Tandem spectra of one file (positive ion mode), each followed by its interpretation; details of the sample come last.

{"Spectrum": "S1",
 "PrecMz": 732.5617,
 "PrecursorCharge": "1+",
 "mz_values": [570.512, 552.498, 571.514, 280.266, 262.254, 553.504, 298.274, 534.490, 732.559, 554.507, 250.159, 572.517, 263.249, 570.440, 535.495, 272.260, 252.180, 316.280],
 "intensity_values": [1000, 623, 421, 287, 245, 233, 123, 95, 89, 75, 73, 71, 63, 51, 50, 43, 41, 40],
 "ann": ["C34H68NO5+", "C34H66NO4+", "", "C18H34NO+", "C18H32N+", "", "C18H36NO2+", "C34H64NO3+", "C40H78NO10+ (precursor)", "", "C18H20N+", "", "", "C32H60NO7+", "", "C16H34NO2+", "C11H26NO5+", ""]}
Assignment: Ion C40H78NO10+, likely [M+H]+ of C40H77NO10; structure open. Likely class: Sphingolipids. Observed at 11.2 min.

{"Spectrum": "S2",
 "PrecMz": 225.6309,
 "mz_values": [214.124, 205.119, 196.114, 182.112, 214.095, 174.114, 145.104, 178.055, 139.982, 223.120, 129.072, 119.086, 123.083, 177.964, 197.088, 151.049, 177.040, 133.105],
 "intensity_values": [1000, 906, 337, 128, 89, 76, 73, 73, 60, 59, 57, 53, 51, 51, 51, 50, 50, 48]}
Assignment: No annotation. Observed at 9.7 min.

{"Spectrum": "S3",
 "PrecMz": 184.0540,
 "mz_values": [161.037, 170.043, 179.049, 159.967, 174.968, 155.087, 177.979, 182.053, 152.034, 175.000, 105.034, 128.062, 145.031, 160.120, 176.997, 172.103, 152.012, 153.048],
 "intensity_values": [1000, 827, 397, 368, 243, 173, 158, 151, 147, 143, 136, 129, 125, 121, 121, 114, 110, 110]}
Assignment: Unassigned. Observed at 5.7 min.

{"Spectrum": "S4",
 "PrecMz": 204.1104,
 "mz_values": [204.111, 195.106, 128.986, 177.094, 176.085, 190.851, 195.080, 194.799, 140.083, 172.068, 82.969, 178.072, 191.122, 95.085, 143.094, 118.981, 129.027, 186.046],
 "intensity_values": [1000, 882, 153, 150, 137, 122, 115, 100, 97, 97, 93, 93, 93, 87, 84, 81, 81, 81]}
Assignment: Unassigned. Observed at 9.2 min.

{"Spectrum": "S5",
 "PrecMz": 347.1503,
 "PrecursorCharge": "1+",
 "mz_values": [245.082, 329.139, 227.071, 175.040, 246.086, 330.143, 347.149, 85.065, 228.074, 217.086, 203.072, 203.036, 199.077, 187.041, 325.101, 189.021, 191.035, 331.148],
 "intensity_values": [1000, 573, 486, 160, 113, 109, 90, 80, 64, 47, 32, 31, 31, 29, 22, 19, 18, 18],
 "ann": ["C14H13O4+", "C19H21O5+", "C14H11O3+", "C10H7O3+", "", "", "C19H23O6+ (precursor)", "C5H9O+", "", "C13H13O3+", "", "", "", "", "", "", "", ""]}
Assignment: Ion C19H23O6+, likely [M+H]+ of C19H22O6; structure open. Observed at 5.9 min.
Structure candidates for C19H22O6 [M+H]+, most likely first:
  47% CC(C)CC(=O)OC1C(O)c2c(ccc3ccc(=O)oc23)OC1(C)C
  8% CCC(C)C(=O)OC1C(O)c2c(ccc3ccc(=O)oc23)OC1(C)C
  3% CC(C)CC(=O)OC1c2c(ccc3ccc(=O)oc23)OC(C)(C)C1O
  42% something else

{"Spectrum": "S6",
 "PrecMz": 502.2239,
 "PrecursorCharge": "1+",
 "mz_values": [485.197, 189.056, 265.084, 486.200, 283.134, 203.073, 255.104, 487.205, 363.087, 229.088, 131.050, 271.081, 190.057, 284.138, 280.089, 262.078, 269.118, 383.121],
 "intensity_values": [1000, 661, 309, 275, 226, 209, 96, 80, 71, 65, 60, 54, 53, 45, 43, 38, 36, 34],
 "ann": ["C30H29O6+", "", "C17H13O3+", "", "C18H19O3+", "", "", "", "C21H15O6+", "", "C9H7O+", "", "", "", "", "", "", ""]}
Assignment: Ion formula C30H32NO6+; adduct and structure open. Observed at 7.8 min.

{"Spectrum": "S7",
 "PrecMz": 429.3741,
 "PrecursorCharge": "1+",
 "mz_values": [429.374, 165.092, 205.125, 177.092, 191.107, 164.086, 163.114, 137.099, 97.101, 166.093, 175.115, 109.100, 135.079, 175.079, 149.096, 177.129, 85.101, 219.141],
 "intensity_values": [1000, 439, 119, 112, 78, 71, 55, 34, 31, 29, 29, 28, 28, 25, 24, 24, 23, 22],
 "ann": ["C29H49O2+ (precursor)", "C10H13O2+", "", "C11H13O2+", "C12H15O2+", "", "", "", "C7H13+", "", "", "C8H13+", "C9H11O+", "", "C10H13O+", "C12H17O+", "C6H13+", ""]}
Assignment: Ion formula C29H49O2+; adduct and structure open. Likely class: Prenol lipids. Observed at 13.4 min.
Structure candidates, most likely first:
  12% Cc1c(C)c2c(c(C)c1O)C=CC(C)(CCCC(C)CCCC(C)CCCC(C)C)O2 as [M+H]+
  9% Tocopherylquinone, CC1=C(C)C(=O)C(CCC(C)(O)CCCC(C)CCCC(C)CCCC(C)C)=C(C)C1=O as [M+H-H2O]+
  4% Cc1c(C)c2c(c(C)c1O)CCC(C)(CCCC(C)CCCC(C)CCCC(C)(C)O)O2 as [M+H-H2O]+
  3% 13-hydroxy-alpha-tocopherol, Cc1c(C)c2c(c(C)c1O)CCC(C)(CCCC(C)CCCC(C)CCCC(C)CO)O2 as [M+H-H2O]+
  72% something else

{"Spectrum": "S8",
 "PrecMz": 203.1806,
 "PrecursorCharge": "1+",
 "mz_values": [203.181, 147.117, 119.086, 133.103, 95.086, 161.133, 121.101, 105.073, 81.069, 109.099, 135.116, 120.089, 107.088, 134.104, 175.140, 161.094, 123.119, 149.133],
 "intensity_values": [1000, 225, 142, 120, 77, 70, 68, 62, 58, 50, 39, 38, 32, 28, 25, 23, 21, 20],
 "ann": ["C15H23+ (precursor)", "C11H15+", "C9H11+", "", "C7H11+", "C12H17+", "C9H13+", "", "C6H9+", "", "C10H15+", "", "", "", "", "", "", "C11H17+"]}
Assignment: Ion formula C15H23+; adduct and structure open. Observed at 8.1 min.

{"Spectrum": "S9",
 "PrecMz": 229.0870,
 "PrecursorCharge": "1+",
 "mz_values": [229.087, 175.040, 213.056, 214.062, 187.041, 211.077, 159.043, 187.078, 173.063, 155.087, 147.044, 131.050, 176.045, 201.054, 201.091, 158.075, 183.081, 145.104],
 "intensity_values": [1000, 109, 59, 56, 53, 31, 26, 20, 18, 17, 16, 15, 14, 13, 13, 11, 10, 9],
 "ann": ["C14H13O3+ (precursor)", "C10H7O3+", "C13H9O3+", "", "", "", "C10H7O2+", "", "", "C12H11+", "C9H7O2+", "", "", "C12H9O3+", "C13H13O2+", "", "C13H11O+", ""]}
Assignment: Ion formula C14H13O3+; adduct and structure open. Possibly formed in the source. Observed at 6.4 min.

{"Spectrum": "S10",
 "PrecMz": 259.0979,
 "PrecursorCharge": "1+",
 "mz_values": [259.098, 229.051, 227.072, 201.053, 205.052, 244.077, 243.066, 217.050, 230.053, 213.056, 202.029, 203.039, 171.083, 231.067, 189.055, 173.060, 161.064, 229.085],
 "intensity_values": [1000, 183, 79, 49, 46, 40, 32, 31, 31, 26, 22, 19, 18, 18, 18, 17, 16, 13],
 "ann": ["C15H15O4+ (precursor)", "C13H9O4+", "C14H11O3+", "C12H9O3+", "", "", "C14H11O4+", "C12H9O4+", "", "", "", "", "", "C13H11O4+", "C11H9O3+", "C11H9O2+", "", "C14H13O3+"]}
Assignment: Ion C15H15O4+, likely [M+H]+ of C15H14O4; structure open. Likely class: Coumarins and derivatives. Observed at 7.0 min.
Structure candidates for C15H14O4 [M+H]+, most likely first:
  24% Xanthoxyletin, COc1c2c(cc3oc(=O)ccc13)OC(C)(C)C=C2
  7% 5-Methoxyseselin, COc1cc2c(c3oc(=O)ccc13)C=CC(C)(C)O2
  69% something else

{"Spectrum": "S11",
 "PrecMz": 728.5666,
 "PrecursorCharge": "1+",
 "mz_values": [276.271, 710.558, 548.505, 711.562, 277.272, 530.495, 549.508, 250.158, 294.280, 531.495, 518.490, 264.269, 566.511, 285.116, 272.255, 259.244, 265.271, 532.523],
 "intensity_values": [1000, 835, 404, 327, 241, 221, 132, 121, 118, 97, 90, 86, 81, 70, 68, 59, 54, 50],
 "ann": ["C19H34N+", "C41H76NO8+", "C35H66NO3+", "", "", "C35H64NO2+", "", "C18H20N+", "C19H36NO+", "", "C34H64NO2+", "C18H34N+", "C35H68NO4+", "C10H21O9+", "", "C19H31+", "", ""]}
Assignment: Lipid HexCer 35:2;O3 (C41H77NO9, [M+H]+); chains and positions are not fixed. Observed at 11.9 min.

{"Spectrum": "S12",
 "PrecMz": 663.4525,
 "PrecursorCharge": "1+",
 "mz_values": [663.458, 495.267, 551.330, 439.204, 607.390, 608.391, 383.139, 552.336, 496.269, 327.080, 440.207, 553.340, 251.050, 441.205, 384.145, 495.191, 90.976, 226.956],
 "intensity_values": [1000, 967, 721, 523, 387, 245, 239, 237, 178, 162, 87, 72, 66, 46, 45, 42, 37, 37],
 "ann": ["C42H64O4P+ (precursor)", "C30H40O4P+", "C34H48O4P+", "C26H32O4P+", "C38H56O4P+", "", "C22H24O4P+", "", "", "", "", "", "", "", "", "", "", ""]}
Assignment: Neutral formula C42H63O4P ([M+H]+); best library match Tris(2,4-di-tert-butylphenyl)phosphate, SMILES CC(C)(C)c1ccc(OP(=O)(Oc2ccc(C(C)(C)C)cc2C(C)(C)C)Oc2ccc(C(C)(C)C)cc2C(C)(C)C)c(C(C)(C)C)c1. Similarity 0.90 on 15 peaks. Observed at 14.3 min.

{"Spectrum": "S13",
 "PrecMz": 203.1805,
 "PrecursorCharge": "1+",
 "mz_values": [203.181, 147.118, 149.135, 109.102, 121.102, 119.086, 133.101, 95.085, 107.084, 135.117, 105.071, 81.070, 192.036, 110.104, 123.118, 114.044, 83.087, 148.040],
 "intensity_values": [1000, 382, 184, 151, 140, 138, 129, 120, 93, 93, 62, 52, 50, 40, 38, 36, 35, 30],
 "ann": ["C15H23+ (precursor)", "C11H15+", "", "C8H13+", "C9H13+", "C9H11+", "C10H13+", "C7H11+", "C8H11+", "C10H15+", "C8H9+", "C6H9+", "", "", "", "", "", ""]}
Assignment: Ion formula C15H23+; adduct and structure open. Observed at 7.4 min.

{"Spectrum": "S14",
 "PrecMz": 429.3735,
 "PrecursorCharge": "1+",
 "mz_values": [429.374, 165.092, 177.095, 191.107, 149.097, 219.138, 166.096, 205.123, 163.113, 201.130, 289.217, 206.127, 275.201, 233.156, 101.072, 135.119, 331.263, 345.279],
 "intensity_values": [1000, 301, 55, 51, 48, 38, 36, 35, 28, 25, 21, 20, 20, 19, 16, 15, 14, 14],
 "ann": ["C29H49O2+ (precursor)", "C10H13O2+", "", "C12H15O2+", "C10H13O+", "C14H19O2+", "", "C13H17O2+", "", "", "C19H29O2+", "", "C18H27O2+", "", "", "", "C22H35O2+", "C23H37O2+"]}
Assignment: Ion formula C29H49O2+; adduct and structure open. Observed at 12.7 min.

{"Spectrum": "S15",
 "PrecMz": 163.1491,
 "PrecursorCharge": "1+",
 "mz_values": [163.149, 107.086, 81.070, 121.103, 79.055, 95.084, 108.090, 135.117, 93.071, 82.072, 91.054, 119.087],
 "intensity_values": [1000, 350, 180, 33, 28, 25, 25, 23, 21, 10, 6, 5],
 "ann": ["C12H19+ (precursor)", "C8H11+", "C6H9+", "", "C6H7+", "C7H11+", "", "C10H15+", "C7H9+", "", "", ""]}
Assignment: Ion formula C12H19+; adduct and structure open. Observed at 8.0 min.

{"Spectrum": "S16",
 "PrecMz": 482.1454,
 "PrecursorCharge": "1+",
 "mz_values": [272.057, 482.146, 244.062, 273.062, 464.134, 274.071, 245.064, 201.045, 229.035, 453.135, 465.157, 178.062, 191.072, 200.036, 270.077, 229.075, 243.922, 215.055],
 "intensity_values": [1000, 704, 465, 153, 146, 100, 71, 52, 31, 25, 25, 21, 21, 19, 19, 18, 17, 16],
 "ann": ["C14H10NO5+", "C25H24NO9+ (precursor)", "C13H10NO4+", "", "C25H22NO8+", "C14H12NO5+", "", "", "", "", "", "", "", "", "", "", "", ""]}
Assignment: Ion C25H24NO9+, likely [M+H]+ of C25H23NO9; structure open. Likely class: Benzodioxanes. Observed at 5.2 min.

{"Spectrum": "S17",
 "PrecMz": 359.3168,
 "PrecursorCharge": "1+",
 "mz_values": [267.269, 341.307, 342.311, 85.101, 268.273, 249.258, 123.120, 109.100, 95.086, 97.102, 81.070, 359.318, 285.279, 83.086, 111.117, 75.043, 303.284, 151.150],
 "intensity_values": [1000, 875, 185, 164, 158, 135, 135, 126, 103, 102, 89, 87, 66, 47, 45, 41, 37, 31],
 "ann": ["C18H35O+", "C21H41O3+", "", "C6H13+", "", "C18H33+", "", "C8H13+", "C7H11+", "C7H13+", "C6H9+", "C21H43O4+ (precursor)", "C18H37O2+", "C6H11+", "C8H15+", "C3H7O2+", "", ""]}
Assignment: Ion formula C21H43O4+; adduct and structure open. Likely class: Glycerolipids. Observed at 10.4 min.

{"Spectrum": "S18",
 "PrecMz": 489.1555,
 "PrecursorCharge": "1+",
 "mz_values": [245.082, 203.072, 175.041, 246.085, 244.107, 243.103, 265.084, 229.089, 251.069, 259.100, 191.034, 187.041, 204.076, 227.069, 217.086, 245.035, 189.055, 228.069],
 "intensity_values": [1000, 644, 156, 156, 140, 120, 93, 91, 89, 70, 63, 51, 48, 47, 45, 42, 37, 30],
 "ann": ["C14H13O4+", "C12H11O3+", "", "", "", "C15H15O3+", "C17H13O3+", "", "C16H11O3+", "", "C10H7O4+", "", "", "C14H11O3+", "C13H13O3+", "", "", ""]}
Assignment: Ion formula C28H25O8+; adduct and structure open. Likely class: Coumarins and derivatives. Observed at 6.4 min.

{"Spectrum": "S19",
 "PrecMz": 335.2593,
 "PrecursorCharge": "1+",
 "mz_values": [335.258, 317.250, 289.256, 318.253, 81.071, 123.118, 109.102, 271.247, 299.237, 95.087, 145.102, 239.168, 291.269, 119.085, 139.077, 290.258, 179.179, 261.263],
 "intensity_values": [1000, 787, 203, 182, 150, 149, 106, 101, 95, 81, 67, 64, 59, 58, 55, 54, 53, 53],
 "ann": ["C21H35O3+ (precursor)", "C21H33O2+", "", "", "C6H9+", "C9H15+", "C8H13+", "", "C21H31O+", "", "C11H13+", "", "C20H35O+", "C9H11+", "", "", "C13H23+", ""]}
Assignment: Ion formula C21H35O3+; adduct and structure open. Observed at 9.7 min.

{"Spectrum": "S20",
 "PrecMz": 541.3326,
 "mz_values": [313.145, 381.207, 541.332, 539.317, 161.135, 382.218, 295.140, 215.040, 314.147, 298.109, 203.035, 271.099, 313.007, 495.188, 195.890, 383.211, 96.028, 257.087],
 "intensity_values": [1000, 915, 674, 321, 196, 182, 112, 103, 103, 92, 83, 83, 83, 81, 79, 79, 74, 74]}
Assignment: No confident match or formula. Observed at 12.3 min.

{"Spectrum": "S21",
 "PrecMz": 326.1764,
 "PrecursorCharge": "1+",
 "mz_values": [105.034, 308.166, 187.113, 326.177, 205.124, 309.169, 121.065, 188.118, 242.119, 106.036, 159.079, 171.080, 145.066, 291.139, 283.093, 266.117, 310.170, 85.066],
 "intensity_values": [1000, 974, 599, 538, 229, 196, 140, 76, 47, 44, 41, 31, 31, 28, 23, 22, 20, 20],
 "ann": ["C7H5O+", "C20H22NO2+", "C13H15O+", "C20H24NO3+ (precursor)", "", "", "C8H9O+", "", "C15H16NO2+", "", "C11H11O+", "", "", "", "", "", "", ""]}
Assignment: Ion C20H24NO3+, likely [M+H]+ of C20H23NO3; structure open. Observed at 5.3 min.

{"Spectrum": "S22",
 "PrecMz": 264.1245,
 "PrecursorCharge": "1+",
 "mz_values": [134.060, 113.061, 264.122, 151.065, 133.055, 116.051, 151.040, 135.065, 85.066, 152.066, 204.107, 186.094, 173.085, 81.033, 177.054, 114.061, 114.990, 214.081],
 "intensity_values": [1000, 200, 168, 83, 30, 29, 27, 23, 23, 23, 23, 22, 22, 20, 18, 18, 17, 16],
 "ann": ["C8H8NO+", "C6H9O2+", "C14H18NO4+ (precursor)", "", "", "", "", "", "", "", "", "", "", "", "", "", "", ""]}
Assignment: Ion C14H18NO4+, likely [M+H]+ of C14H17NO4; structure open. Likely class: Benzene and substituted derivatives. Observed at 6.7 min.

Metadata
Organism or sample type: Citrus sinensis
Mass spectrometer: maXis 4G
Preparation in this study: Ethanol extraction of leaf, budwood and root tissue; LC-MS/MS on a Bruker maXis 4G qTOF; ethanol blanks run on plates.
Disease rating: 1
Material: Roots
Setting: orchard grove
Strain: Hamlin scion
Genotype: rootstock Swingle
Extract: ethanol
Health: Survivor
Project: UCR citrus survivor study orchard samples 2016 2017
